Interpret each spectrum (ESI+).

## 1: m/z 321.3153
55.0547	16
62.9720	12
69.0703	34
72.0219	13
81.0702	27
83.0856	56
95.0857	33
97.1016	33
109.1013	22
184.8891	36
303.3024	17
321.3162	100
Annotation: The ion is C22H41O+. This ion alone may not settle the call. Confidence 0.92. Observed at 8.2 min.
Assigned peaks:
  55.0547 = C4H7+
  69.0703 = C5H9+
  81.0702 = C6H9+
  83.0856 = C6H11+
  95.0857 = C7H11+
  97.1016 = C7H13+
  109.1013 = C8H13+
  321.3162 = precursor

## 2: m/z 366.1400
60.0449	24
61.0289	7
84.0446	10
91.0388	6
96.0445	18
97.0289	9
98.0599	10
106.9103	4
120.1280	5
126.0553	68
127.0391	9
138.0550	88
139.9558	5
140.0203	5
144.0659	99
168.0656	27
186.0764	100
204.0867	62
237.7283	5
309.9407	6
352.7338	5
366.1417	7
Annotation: The ion is C14H24NO10+. Class: Organooxygen compounds. Confidence 1.00. Observed at 8.2 min.
Assigned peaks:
  60.0449 = C2H6NO+
  61.0289 = C2H5O2+
  84.0446 = C4H6NO+
  91.0388 = C3H7O3+
  96.0445 = C5H6NO+
  97.0289 = C5H5O2+
  98.0599 = C5H8NO+
  126.0553 = C6H8NO2+
  127.0391 = C6H7O3+
  138.0550 = C7H8NO2+
  144.0659 = C6H10NO3+
  168.0656 = C8H10NO3+
  186.0764 = C8H12NO4+
  204.0867 = C8H14NO5+
  366.1417 = precursor

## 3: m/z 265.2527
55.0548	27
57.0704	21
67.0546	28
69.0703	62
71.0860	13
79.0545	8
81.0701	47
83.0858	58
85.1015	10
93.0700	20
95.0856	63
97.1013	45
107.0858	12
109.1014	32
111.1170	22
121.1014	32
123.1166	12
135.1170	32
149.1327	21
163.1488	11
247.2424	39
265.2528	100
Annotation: C18H34O2, seen as [M+H-H2O]+: FA 18:1. Double-bond position and branching are not determined. (fatty acid). Observed at 8.2 min.
Assigned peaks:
  55.0548 = C4H7+
  57.0704 = C4H9+
  67.0546 = C5H7+
  69.0703 = C5H9+
  71.0860 = C5H11+
  79.0545 = C6H7+
  81.0701 = C6H9+
  83.0858 = C6H11+
  85.1015 = C6H13+
  93.0700 = C7H9+
  95.0856 = C7H11+
  97.1013 = C7H13+
  107.0858 = C8H11+
  109.1014 = C8H13+
  111.1170 = C8H15+
  121.1014 = C9H13+
  123.1166 = C9H15+
  135.1170 = C10H15+
  149.1327 = C11H17+
  163.1488 = C12H19+
  247.2424 = C18H31+
  265.2528 = precursor

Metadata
Source: Mus musculus
MS platform: Q Exactive
Study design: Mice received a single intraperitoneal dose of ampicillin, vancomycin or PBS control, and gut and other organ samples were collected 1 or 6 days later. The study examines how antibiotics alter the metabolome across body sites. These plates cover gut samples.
Extract: methanol-water (1:1)
Method: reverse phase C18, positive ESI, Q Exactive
Study: ABX 3D Mouse Plates 1-16
